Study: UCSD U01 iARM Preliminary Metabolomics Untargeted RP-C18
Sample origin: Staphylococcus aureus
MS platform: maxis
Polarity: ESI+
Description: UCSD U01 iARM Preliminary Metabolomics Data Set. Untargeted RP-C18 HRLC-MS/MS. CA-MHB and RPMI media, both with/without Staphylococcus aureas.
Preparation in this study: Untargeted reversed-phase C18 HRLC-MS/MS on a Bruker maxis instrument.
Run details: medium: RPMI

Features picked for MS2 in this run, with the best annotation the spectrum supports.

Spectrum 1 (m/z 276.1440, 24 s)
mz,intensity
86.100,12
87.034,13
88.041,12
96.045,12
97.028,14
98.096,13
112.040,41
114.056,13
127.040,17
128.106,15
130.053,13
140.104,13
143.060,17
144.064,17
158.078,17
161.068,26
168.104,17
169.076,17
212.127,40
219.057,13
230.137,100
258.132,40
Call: Composition C12H22NO6+; not identified further. Class: Carboxylic acids and derivatives. (p = 1.00).
Fragment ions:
88.041 C3H6NO2+ (C9H16O4 lost)
96.045 C5H6NO+ (C7H16O5 lost)
97.028 C5H5O2+ (C7H17NO4 lost)
98.096 C6H12N+ (C6H10O6 lost)
112.040 C5H6NO2+ (C7H16O4 lost)
114.056 C5H8NO2+ (C7H14O4 lost)
127.040 C6H7O3+ (C6H15NO3 lost)
128.106 C7H14NO+ (C5H8O5 lost)
144.064 C6H10NO3+ (C6H12O3 lost)
168.104 C9H14NO2+ (C3H8O4 lost)
212.127 C11H18NO3+ (CH2O2 + H2O lost)
230.137 C11H20NO4+ (CH2O2 lost)
258.132 C12H20NO5+ (H2O lost)
Structure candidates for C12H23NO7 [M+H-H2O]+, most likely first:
0.17 CC(C)CC(NCC(=O)C(O)C(O)C(O)CO)C(=O)O
0.16 CC(C)CC(NC(C=O)C(O)C(O)C(O)CO)C(=O)O
0.67 none of these

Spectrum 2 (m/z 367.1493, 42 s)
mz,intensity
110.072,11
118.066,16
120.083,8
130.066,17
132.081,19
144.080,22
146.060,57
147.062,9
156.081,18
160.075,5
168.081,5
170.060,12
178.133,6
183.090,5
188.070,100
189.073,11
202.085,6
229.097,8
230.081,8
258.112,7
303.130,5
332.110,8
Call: Formula C17H22N2O7, ion [M+H]+. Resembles 1-beta-D-Glucopyranosyl-L-tryptophan (NC(Cc1cn(C2OC(CO)C(O)C(O)C2O)c2ccccc12)C(=O)O) but not peak for peak; possibly an isomer. Compound class: Nucleosides, nucleotides, and analogues / Nucleoside and nucleotide analogues.
Fragment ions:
118.066 C8H8N+
130.066 C9H8N+
132.081 C9H10N+
144.080 C10H10N+
146.060 C9H8NO+
156.081 C11H10N+
160.075 C10H10NO+
168.081 C12H10N+ (C5H13NO7 lost)
170.060 C11H8NO+ (C6H15NO6 lost)
188.070 C11H10NO2+ (C6H13NO5 lost)
229.097 C13H13N2O2+ (C4H10O5 lost)
230.081 C13H12NO3+ (C4H11NO4 lost)
258.112 C15H16NO3+ (C2H7NO4 lost)

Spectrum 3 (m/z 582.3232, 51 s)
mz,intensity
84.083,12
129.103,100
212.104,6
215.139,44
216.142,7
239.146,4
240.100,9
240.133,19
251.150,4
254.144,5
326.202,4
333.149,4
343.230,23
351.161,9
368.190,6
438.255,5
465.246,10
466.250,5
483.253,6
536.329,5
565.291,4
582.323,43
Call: Likely formula C26H43N7O8 ([M+H]+, ion C26H44N7O8+). Class: Polypeptides. (p = 0.92).
Fragment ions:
129.103 C6H13N2O+
212.104 C9H14N3O3+
215.139 C10H19N2O3+
254.144 C14H16N5+
351.161 C11H23N6O7+
368.190 C11H26N7O7+
483.253 C21H35N6O7+ (C5H9NO lost)
582.323 C26H44N7O8+ (precursor)

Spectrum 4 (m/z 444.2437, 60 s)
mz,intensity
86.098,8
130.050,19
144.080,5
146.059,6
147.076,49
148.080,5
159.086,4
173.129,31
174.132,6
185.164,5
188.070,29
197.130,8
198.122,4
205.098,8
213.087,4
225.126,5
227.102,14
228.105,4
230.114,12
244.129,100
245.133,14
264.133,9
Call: Likely formula C19H33N5O7 ([M+H]+, ion C19H34N5O7+). (p = 0.95).
Fragment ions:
86.098 C5H12N+
130.050 C5H8NO3+
144.080 C10H10N+
147.076 C5H11N2O3+
173.129 C8H17N2O2+
197.130 C10H17N2O2+
205.098 C11H13N2O2+
213.087 C9H13N2O4+
230.114 C9H16N3O4+
244.129 C10H18N3O4+
Structure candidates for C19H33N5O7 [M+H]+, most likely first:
0.13 CCC(C)C(NC(=O)C(N)CO)C(=O)N1CCCC1C(=O)NC(CCC(N)=O)C(=O)O (in silico)
0.06 CC(C)CC(NC(=O)C(N)CO)C(=O)N1CCCC1C(=O)NC(CCC(N)=O)C(=O)O (in silico)
0.81 none of these

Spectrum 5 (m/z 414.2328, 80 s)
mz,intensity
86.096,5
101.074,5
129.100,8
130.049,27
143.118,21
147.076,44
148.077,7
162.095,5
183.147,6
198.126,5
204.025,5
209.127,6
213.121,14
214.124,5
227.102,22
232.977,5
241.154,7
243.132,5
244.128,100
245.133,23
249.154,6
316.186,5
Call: Likely formula C18H31N5O6 ([M+H]+, ion C18H32N5O6+). Class: Polypeptides. (p = 0.95).
Fragment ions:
86.096 C5H12N+
130.049 C5H8NO3+
143.118 C7H15N2O+
147.076 C5H11N2O3+
148.077 C9H10NO+
204.025 C5H6N3O6+
213.121 C5H17N4O5+
243.132 C6H19N4O6+ (C12H13N lost)
249.154 C9H21N4O4+ (C9H11NO2 lost)
316.186 C14H26N3O5+ (C4H6N2O lost)
Structure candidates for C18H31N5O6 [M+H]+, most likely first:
0.11 CCC(C)C(NC(=O)CN)C(=O)N1CCCC1C(=O)NC(CCC(N)=O)C(=O)O (in silico)
0.10 CC(C)CC(NC(=O)CN)C(=O)N1CCCC1C(=O)NC(CCC(N)=O)C(=O)O (in silico)
0.79 none of these

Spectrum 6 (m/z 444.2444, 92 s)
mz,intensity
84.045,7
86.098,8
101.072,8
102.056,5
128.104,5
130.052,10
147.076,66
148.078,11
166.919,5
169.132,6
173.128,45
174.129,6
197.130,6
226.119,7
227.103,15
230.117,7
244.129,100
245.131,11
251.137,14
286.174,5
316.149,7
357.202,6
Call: Likely formula C19H33N5O7 ([M+H]+, ion C19H34N5O7+). (p = 0.95).
Fragment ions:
84.045 C4H6NO+
86.098 C5H12N+
101.072 C4H9N2O+
102.056 C4H8NO2+
147.076 C5H11N2O3+
173.128 C8H17N2O2+
197.130 C10H17N2O2+
226.119 C10H16N3O3+
227.103 C10H15N2O4+
230.117 C14H16NO2+
316.149 C13H22N3O6+ (C6H12N2O lost)
357.202 C17H29N2O6+ (C2H5N3O lost)
Structure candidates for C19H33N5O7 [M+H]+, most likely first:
0.13 CCC(C)C(NC(=O)C(N)CO)C(=O)N1CCCC1C(=O)NC(CCC(N)=O)C(=O)O (in silico)
0.06 CC(C)CC(NC(=O)C(N)CO)C(=O)N1CCCC1C(=O)NC(CCC(N)=O)C(=O)O (in silico)
0.81 none of these

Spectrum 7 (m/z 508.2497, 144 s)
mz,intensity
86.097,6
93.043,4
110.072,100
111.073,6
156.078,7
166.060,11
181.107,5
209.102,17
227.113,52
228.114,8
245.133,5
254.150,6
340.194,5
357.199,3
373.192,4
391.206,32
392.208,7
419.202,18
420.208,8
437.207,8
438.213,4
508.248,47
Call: Likely formula C22H33N7O7 ([M+H]+, ion C22H34N7O7+). Class: Polypeptides. (p = 0.91).
Fragment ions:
86.097 C5H12N+
110.072 C5H8N3+
156.078 C6H10N3O2+
419.202 C19H27N6O5+ (C3H7NO2 lost)
437.207 C20H29N4O7+ (C2H5N3 lost)
438.213 C18H28N7O6+ (C4H6O lost)
508.248 C22H34N7O7+ (precursor)
Structure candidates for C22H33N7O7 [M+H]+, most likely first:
0.21 CCC(C)C(NC(=O)CNC(=O)C1CCC(=O)N1)C(=O)NC(Cc1cnc[nH]1)C(=O)NC(C)C(=O)O (in silico)
0.79 none of these

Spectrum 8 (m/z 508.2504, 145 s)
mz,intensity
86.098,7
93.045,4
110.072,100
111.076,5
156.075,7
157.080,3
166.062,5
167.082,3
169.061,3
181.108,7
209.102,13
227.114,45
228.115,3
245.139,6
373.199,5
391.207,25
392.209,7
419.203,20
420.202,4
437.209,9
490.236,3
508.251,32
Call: Likely formula C22H33N7O7 ([M+H]+, ion C22H34N7O7+). Class: Polypeptides. (p = 0.92).
Fragment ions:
86.098 C5H12N+
110.072 C5H8N3+
166.062 C7H8N3O2+
419.203 C19H27N6O5+ (C3H7NO2 lost)
437.209 C20H29N4O7+ (C2H5N3 lost)
508.251 C22H34N7O7+ (precursor)
Structure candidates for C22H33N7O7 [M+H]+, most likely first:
0.21 CCC(C)C(NC(=O)CNC(=O)C1CCC(=O)N1)C(=O)NC(Cc1cnc[nH]1)C(=O)NC(C)C(=O)O (in silico)
0.79 none of these

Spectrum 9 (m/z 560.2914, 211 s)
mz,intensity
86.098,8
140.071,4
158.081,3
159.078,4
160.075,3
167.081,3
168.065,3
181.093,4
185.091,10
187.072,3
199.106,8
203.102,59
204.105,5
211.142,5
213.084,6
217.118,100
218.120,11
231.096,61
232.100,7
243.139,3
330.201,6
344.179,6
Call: Likely formula C24H41N5O10 ([M+H]+, ion C24H42N5O10+). Class: Polypeptides. (p = 0.97).
Fragment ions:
86.098 C5H12N+
140.071 C7H10NO2+
159.078 C6H11N2O3+
203.102 C8H15N2O4+
211.142 C6H19N4O4+
213.084 C4H13N4O6+
217.118 C9H17N2O4+
344.179 C10H26N5O8+
Structure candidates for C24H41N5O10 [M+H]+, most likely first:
0.12 CCC(C)C(NC(=O)C(CCC(=O)O)NC(=O)C(N)C(C)O)C(=O)N1CCCC1C(=O)NC(C(=O)O)C(C)O (in silico)
0.07 CC(C)CC(NC(=O)C(CCC(=O)O)NC(=O)C(N)C(C)O)C(=O)N1CCCC1C(=O)NC(C(=O)O)C(C)O (in silico)
0.81 none of these

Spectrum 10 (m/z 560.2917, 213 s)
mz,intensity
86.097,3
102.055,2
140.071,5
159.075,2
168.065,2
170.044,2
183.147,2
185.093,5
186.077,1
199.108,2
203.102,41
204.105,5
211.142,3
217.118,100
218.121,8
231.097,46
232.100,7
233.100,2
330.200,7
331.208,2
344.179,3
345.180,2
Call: Likely formula C24H41N5O10 ([M+H]+, ion C24H42N5O10+). (p = 0.99).
Fragment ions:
140.071 C7H10NO2+
185.093 C8H13N2O3+
203.102 C8H15N2O4+
217.118 C9H17N2O4+
231.097 C9H15N2O5+
Structure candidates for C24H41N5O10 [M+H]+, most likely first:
0.12 CCC(C)C(NC(=O)C(CCC(=O)O)NC(=O)C(N)C(C)O)C(=O)N1CCCC1C(=O)NC(C(=O)O)C(C)O (in silico)
0.07 CC(C)CC(NC(=O)C(CCC(=O)O)NC(=O)C(N)C(C)O)C(=O)N1CCCC1C(=O)NC(C(=O)O)C(C)O (in silico)
0.81 none of these

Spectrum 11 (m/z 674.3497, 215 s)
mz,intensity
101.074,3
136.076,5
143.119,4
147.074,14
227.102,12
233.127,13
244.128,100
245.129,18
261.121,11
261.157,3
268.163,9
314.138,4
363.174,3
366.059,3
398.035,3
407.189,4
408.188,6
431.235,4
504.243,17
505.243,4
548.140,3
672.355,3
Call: Likely formula C32H47N7O9 ([M+H]+, ion C32H48N7O9+). (p = 0.94).
Fragment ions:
136.076 C8H10NO+
143.119 C7H15N2O+
261.121 C9H17N4O5+
268.163 C8H22N5O5+
Structure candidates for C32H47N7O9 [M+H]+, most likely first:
0.51 CC(N)C(=O)NC(C(=O)N1CCCC1C(=O)NC(Cc1ccc(O)cc1)C(=O)N1CCCC1C(=O)NC(CCC(N)=O)C(=O)O)C(C)C
0.49 none of these

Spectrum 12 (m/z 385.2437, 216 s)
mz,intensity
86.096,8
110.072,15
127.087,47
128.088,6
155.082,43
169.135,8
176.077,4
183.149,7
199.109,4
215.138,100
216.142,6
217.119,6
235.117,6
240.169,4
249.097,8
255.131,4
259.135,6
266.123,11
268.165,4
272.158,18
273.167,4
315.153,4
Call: Likely formula C18H32N4O5 ([M+H]+, ion C18H33N4O5+). Class: Polypeptides. (p = 0.95).
Fragment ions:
86.096 C5H12N+
110.072 C5H8N3+
127.087 C6H11N2O+
155.082 C7H11N2O2+
169.135 C9H17N2O+
183.149 C10H19N2O+
199.109 C9H15N2O3+ (C9H18N2O2 lost)
215.138 C10H19N2O3+ (C8H14N2O2 lost)
217.119 C9H17N2O4+ (C9H16N2O lost)
259.135 C16H19O3+ (C2H14N4O2 lost)
268.165 C13H22N3O3+ (C5H11NO2 lost)
272.158 C12H22N3O4+ (C6H11NO lost)

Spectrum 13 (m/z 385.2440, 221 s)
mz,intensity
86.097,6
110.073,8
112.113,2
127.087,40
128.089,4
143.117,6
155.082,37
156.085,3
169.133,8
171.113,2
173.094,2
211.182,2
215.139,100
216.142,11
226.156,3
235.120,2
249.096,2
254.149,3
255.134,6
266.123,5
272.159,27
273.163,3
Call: Likely formula C18H32N4O5 ([M+H]+, ion C18H33N4O5+). (p = 0.97).
Fragment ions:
86.097 C5H12N+
110.073 C5H8N3+
127.087 C6H11N2O+
143.117 C7H15N2O+
155.082 C7H11N2O2+
169.133 C9H17N2O+
215.139 C10H19N2O3+ (C8H14N2O2 lost)
255.134 C12H19N2O4+ (C6H14N2O lost)
272.159 C12H22N3O4+ (C6H11NO lost)
Structure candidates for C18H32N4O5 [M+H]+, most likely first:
0.11 CCC(C)C(N)C(=O)NCC(=O)N1CCCC1C(=O)NC(C(=O)O)C(C)C (in silico)
0.11 CC(C)CC(N)C(=O)NCC(=O)N1CCCC1C(=O)NC(C(=O)O)C(C)C (in silico)
0.78 none of these

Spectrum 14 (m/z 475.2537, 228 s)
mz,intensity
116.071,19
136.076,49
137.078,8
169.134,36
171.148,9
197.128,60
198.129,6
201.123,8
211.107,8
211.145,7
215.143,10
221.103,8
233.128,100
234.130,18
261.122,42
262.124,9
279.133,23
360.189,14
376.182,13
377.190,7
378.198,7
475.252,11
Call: Likely formula C24H34N4O6 ([M+H]+, ion C24H35N4O6+). (p = 0.95).
Fragment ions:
116.071 C5H10NO2+
136.076 C8H10NO+
169.134 C9H17N2O+
197.128 C10H17N2O2+
201.123 C9H17N2O3+
211.145 C11H19N2O2+
215.143 C15H19O+
360.189 C19H26N3O4+ (C5H9NO2 lost)
377.190 C23H25N2O3+ (CH10N2O3 lost)
475.252 C24H35N4O6+ (precursor)
Structure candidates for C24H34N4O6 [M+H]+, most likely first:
0.23 CC(C)C(N)C(=O)N1CCCC1C(=O)NC(Cc1ccc(O)cc1)C(=O)N1CCCC1C(=O)O (in silico)
0.77 none of these

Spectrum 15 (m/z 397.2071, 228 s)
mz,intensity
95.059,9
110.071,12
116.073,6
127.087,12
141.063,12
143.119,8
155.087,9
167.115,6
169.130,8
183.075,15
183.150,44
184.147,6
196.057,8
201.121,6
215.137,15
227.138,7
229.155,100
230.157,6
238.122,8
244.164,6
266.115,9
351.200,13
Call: Likely formula C18H28N4O6 ([M+H]+, ion C18H29N4O6+). Class: Polypeptides. (p = 0.91).
Fragment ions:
95.059 C5H7N2+
110.071 C5H8N3+
127.087 C6H11N2O+
143.119 C7H15N2O+
155.087 C12H11+
167.115 C4H15N4O3+
183.150 C10H19N2O+
196.057 C4H10N3O6+
215.137 C10H19N2O3+ (C8H10N2O3 lost)
229.155 C11H21N2O3+ (C7H8N2O3 lost)
244.164 C11H22N3O3+ (C7H7NO3 lost)
266.115 C12H16N3O4+ (C6H13NO2 lost)
351.200 C17H27N4O4+ (CH2O2 lost)
Structure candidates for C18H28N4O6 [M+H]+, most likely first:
0.12 CCC(C)C(NC(=O)C1CCCN1C(=O)CNC(=O)C1CCC(=O)N1)C(=O)O (in silico)
0.06 CC(C)CC(NC(=O)C1CCCN1C(=O)CNC(=O)C1CCC(=O)N1)C(=O)O (in silico)
0.82 none of these

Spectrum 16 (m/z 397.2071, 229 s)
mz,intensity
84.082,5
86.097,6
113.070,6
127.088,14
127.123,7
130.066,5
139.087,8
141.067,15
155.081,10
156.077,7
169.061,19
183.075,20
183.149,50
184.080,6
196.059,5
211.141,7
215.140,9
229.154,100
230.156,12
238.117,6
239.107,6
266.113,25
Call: Likely formula C18H28N4O6 ([M+H]+, ion C18H29N4O6+). Class: Polypeptides. (p = 0.93).
Fragment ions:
84.082 C5H10N+
86.097 C5H12N+
113.070 C5H9N2O+
127.088 C6H11N2O+
127.123 C7H15N2+
130.066 C9H8N+
139.087 C7H11N2O+
141.067 C6H9N2O2+
155.081 C7H11N2O2+
156.077 C6H10N3O2+
169.061 C7H9N2O3+
183.149 C10H19N2O+
211.141 C6H19N4O4+ (C12H10O2 lost)
215.140 C10H19N2O3+ (C8H10N2O3 lost)
229.154 C11H21N2O3+ (C7H8N2O3 lost)
239.107 C16H15O2+ (C2H14N4O4 lost)
266.113 C12H16N3O4+ (C6H13NO2 lost)
Structure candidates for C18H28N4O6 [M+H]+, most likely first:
0.12 CCC(C)C(NC(=O)C1CCCN1C(=O)CNC(=O)C1CCC(=O)N1)C(=O)O (in silico)
0.06 CC(C)CC(NC(=O)C1CCCN1C(=O)CNC(=O)C1CCC(=O)N1)C(=O)O (in silico)
0.82 none of these

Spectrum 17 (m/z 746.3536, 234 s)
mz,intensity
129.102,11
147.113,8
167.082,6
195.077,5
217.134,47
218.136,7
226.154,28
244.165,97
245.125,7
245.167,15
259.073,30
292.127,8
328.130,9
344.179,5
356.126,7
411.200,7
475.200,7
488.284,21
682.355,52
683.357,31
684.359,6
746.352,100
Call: Likely formula C35H51N7O9S ([M+H]+, ion C35H52N7O9S+). (p = 0.95).
Fragment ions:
129.102 C6H13N2O+
147.113 C6H15N2O2+
167.082 C8H11N2O2+
195.077 C9H11N2O3+
217.134 C13H17N2O+
244.165 C11H22N3O3+
245.125 C9H17N4O4+
746.352 C35H52N7O9S+ (precursor)
Structure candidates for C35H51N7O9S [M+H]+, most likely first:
0.20 CS(=O)CCC(NC(=O)C1CCC(=O)N1)C(=O)N1CCCC1C(=O)NC(Cc1ccccc1)C(=O)N1CCCC1C(=O)NC(CCCCN)C(=O)O (in silico)
0.80 none of these

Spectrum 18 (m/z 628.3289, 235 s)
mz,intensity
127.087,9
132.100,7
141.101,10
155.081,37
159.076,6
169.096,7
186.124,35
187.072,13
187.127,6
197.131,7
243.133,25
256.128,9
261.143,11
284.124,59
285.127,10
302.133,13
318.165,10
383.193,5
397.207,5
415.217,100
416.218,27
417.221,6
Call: Likely formula C27H45N7O10 ([M+H]+, ion C27H46N7O10+). (p = 0.98).
Fragment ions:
127.087 C6H11N2O+
155.081 C7H11N2O2+
186.124 C8H16N3O2+
197.131 C10H17N2O2+
261.143 C11H21N2O5+
Structure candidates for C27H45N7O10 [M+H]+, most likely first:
0.08 CCC(C)C(NC(=O)C(CCC(=O)O)NC(=O)CNC(=O)C1CCCN1C(=O)C(NC(=O)C(N)CC(N)=O)C(C)C)C(=O)O (in silico)
0.03 CC(C)CC(NC(=O)C(CCC(=O)O)NC(=O)CNC(=O)C1CCCN1C(=O)C(NC(=O)C(N)CC(N)=O)C(C)C)C(=O)O (in silico)
0.89 none of these

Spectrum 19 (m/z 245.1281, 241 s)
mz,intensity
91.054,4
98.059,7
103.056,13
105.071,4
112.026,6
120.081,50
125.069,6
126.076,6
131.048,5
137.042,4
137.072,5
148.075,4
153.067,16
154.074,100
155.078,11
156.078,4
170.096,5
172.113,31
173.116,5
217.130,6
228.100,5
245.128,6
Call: Composition C14H17N2O2+; not identified further. Class: Carboxylic acids and derivatives. (p = 1.00).
Fragment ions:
98.059 C5H8NO+ (C9H9NO lost)
103.056 C8H7+ (C6H10N2O2 lost)
105.071 C8H9+ (C6H8N2O2 lost)
120.081 C8H10N+ (C6H7NO2 lost)
131.048 C9H7O+ (C5H10N2O lost)
137.072 C7H9N2O+ (C7H8O lost)
148.075 C9H10NO+ (C5H7NO lost)
153.067 C7H9N2O2+ (C7H8 lost)
170.096 C12H12N+ (C2H5NO2 lost)
172.113 C12H14N+ (C2H3NO2 lost)
245.128 C14H17N2O2+ (precursor)

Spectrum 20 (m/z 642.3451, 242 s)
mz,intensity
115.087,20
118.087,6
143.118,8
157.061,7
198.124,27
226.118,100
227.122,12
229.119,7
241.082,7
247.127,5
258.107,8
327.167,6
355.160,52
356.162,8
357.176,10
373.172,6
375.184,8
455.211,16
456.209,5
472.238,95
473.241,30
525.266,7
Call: Likely formula C28H47N7O10 ([M+H]+, ion C28H48N7O10+). (p = 0.97).
Fragment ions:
115.087 C5H11N2O+
118.087 C5H12NO2+
143.118 C7H15N2O+
157.061 C6H9N2O3+
198.124 C9H16N3O2+
226.118 C10H16N3O3+
247.127 C17H15N2+
Structure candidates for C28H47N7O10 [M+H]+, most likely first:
0.10 CCC(C)C(NC(=O)CN)C(=O)N1CCCC1C(=O)NC(CCC(N)=O)C(=O)NC(CCC(=O)O)C(=O)NC(C(=O)O)C(C)C (in silico)
0.90 none of these

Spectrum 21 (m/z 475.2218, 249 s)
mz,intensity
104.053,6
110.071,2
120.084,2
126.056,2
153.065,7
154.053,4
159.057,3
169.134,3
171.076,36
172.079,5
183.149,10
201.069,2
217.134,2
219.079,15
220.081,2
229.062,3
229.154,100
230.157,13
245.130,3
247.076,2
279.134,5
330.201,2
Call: Likely formula C20H34N4O7S ([M+H]+, ion C20H35N4O7S+). (p = 0.98).
Fragment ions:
104.053 C4H10NS+
153.065 C7H9N2O2+
171.076 C7H11N2O3+
183.149 C10H19N2O+
229.154 C11H21N2O3+
Structure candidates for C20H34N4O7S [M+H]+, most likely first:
0.12 CCC(C)C(NC(=O)C1CCCN1C(=O)C(CCSC)NC(=O)C(N)CC(=O)O)C(=O)O (in silico)
0.04 CSCCC(NC(=O)C(N)CC(=O)O)C(=O)N1CCCC1C(=O)NC(CC(C)C)C(=O)O (in silico)
0.84 none of these

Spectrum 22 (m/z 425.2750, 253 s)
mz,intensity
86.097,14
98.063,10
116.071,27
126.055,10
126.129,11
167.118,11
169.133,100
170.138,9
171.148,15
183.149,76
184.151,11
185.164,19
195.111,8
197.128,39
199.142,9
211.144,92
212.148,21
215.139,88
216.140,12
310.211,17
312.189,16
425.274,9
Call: Likely formula C21H36N4O5 ([M+H]+, ion C21H37N4O5+). (p = 0.96).
Fragment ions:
86.097 C5H12N+
116.071 C5H10NO2+
126.055 C6H8NO2+
126.129 C8H16N+
167.118 C9H15N2O+
169.133 C9H17N2O+
171.148 C9H19N2O+
183.149 C10H19N2O+
185.164 C10H21N2O+
197.128 C10H17N2O2+
211.144 C11H19N2O2+
215.139 C10H19N2O3+
310.211 C16H28N3O3+ (C5H9NO2 lost)
425.274 C21H37N4O5+ (precursor)
Structure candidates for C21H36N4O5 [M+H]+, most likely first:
0.14 CC(C)CC(N)C(=O)N1CCCC1C(=O)NC(C(=O)N1CCCC1C(=O)O)C(C)C (in silico)
0.04 CCC(C)C(N)C(=O)N1CCCC1C(=O)NC(C(=O)N1CCCC1C(=O)O)C(C)C (in silico)
0.82 none of these

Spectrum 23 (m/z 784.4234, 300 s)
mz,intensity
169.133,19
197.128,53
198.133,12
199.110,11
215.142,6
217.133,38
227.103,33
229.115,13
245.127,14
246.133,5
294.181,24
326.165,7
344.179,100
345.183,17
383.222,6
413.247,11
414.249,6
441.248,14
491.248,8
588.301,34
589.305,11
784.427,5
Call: Likely formula C39H57N7O10 ([M+H]+, ion C39H58N7O10+). Class: Carboxylic acids and derivatives. (p = 0.96).
Fragment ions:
197.128 C10H17N2O2+
199.110 C9H15N2O3+
217.133 C13H17N2O+
229.115 C5H17N4O6+
784.427 C39H58N7O10+ (precursor)
Structure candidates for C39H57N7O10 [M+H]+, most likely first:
0.07 CC(C)C(NC(=O)C(CCC(=O)O)NC(=O)C1CCCN1C(=O)C(Cc1ccccc1)NC(=O)C1CCCN1C(=O)C(NC(=O)C1CCCN1)C(C)C)C(=O)O (in silico)
0.04 CC(C)C(N)C(=O)N1CCCC1C(=O)N1CCCC1C(=O)NC(Cc1ccccc1)C(=O)N1CCCC1C(=O)NC(CCC(=O)O)C(=O)NC(C(=O)O)C(C)C (in silico)
0.89 none of these

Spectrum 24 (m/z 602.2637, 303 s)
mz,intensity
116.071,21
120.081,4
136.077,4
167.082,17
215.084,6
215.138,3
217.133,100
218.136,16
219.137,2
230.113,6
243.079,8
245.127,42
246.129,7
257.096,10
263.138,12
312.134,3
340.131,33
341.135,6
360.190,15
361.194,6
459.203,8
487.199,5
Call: Likely formula C29H39N5O7S ([M+H]+, ion C29H40N5O7S+). (p = 0.97).
Fragment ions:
116.071 C5H10NO2+
120.081 C8H10N+
167.082 C8H11N2O2+
Structure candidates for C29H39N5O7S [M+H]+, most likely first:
0.22 CSCCC(NC(=O)C1CCC(=O)N1)C(=O)N1CCCC1C(=O)NC(Cc1ccccc1)C(=O)N1CCCC1C(=O)O (in silico)
0.78 none of these

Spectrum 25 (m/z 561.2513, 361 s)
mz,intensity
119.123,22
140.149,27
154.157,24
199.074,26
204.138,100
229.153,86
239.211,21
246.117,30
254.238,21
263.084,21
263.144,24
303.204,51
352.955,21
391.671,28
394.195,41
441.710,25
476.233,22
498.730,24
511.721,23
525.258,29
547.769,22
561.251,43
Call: Formula only (level 4): C33H34F2N2O4, [M+H]+.
Fragment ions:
119.123 C7H16F+
204.138 C13H18NO+
229.153 C12H19F2N2+
239.211 C14H27N2O+

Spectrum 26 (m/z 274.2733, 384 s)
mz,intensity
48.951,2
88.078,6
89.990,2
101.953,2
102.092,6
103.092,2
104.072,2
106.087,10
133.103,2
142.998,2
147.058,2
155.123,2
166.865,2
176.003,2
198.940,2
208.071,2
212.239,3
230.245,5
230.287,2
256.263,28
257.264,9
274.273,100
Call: Composition C16H36NO2+; not identified further. (p = 0.95).
Fragment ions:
102.092 C5H12NO+ (C11H24O lost)
104.072 C4H10NO2+ (C12H26 lost)
106.087 C4H12NO2+ (C12H24 lost)
212.239 C14H30N+ (C2H6O2 lost)
256.263 C16H34NO+ (H2O lost)
274.273 C16H36NO2+ (precursor)
Structure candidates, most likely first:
0.26 Palmitic acid, CCCCCCCCCCCCCCCC(=O)O as [M+NH4]+
0.21 Lauryldiethanolamine, CCCCCCCCCCCCN(CCO)CCO as [M+H]+
0.03 Methyl pentadecanoate, CCCCCCCCCCCCCCC(=O)OC as [M+NH4]+
0.50 none of these

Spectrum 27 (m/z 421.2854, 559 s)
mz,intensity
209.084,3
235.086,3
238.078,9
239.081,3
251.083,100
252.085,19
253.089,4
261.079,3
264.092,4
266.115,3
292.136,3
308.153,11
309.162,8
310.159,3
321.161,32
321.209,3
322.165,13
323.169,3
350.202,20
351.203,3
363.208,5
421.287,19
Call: Likely formula C27H36N2O2 ([M+H]+, ion C27H37N2O2+). Class: Anthracenes. (p = 0.96).
Fragment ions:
251.083 C15H11N2O2+ (C12H26 lost)
309.162 C19H21N2O2+ (C8H16 lost)
321.161 C20H21N2O2+ (C7H16 lost)
363.208 C23H27N2O2+ (C4H10 lost)
421.287 C27H37N2O2+ (precursor)
Structure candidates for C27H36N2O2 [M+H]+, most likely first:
0.10 1-(2-ethylhexylamino)-4-(pentylamino)anthracene-9,10-dione, CCCCCNc1ccc(NCC(CC)CCCC)c2c1C(=O)c1ccccc1C2=O
0.09 CCCCCCCCNc1ccc(NCCCCC)c2c1C(=O)c1ccccc1C2=O (in silico)
0.09 CCCCC(CC)CNc1ccc(NCCC(C)C)c2c1C(=O)c1ccccc1C2=O
0.72 none of these
